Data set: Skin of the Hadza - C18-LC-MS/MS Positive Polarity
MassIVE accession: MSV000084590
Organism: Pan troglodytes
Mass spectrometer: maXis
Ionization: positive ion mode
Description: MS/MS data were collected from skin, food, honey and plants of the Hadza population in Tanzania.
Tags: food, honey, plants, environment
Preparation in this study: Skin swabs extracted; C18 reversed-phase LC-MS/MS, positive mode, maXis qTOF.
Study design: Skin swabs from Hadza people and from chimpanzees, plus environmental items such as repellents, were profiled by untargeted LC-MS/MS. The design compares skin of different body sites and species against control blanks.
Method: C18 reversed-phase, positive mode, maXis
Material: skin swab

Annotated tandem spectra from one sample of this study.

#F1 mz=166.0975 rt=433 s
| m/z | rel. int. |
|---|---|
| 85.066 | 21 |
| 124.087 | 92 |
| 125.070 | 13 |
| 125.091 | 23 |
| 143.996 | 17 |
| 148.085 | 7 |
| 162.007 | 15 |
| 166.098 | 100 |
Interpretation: Likely formula C8H11N3O ([M+H]+, ion C8H12N3O+). Class: Organonitrogen compounds. Confidence 0.96.
Ranked candidates for C8H11N3O [M+H]+: 0.05 N-(4,6-dimethylpyrimidin-2-yl)acetamide, CC(=O)Nc1nc(C)cc(C)n1; 0.05 N-(2,5-dimethylpyrimidin-4-yl)acetamide, CC(=O)Nc1nc(C)ncc1C (in silico); 0.90 something else

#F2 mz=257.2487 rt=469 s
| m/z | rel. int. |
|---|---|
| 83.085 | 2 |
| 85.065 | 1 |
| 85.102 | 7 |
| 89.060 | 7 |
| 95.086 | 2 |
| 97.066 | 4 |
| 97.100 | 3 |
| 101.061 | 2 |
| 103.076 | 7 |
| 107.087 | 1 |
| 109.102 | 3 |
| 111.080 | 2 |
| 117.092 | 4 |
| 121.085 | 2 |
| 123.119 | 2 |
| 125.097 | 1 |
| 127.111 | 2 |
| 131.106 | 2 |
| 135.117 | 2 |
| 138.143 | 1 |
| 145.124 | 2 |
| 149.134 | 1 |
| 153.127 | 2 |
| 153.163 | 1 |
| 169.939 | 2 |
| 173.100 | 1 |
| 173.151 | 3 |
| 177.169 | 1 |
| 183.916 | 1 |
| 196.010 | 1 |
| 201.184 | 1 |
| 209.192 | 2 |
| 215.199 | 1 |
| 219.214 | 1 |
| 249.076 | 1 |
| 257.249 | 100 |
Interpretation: Composition C16H33O2+; not identified further. Class: Fatty Acyls. Confidence 1.00.
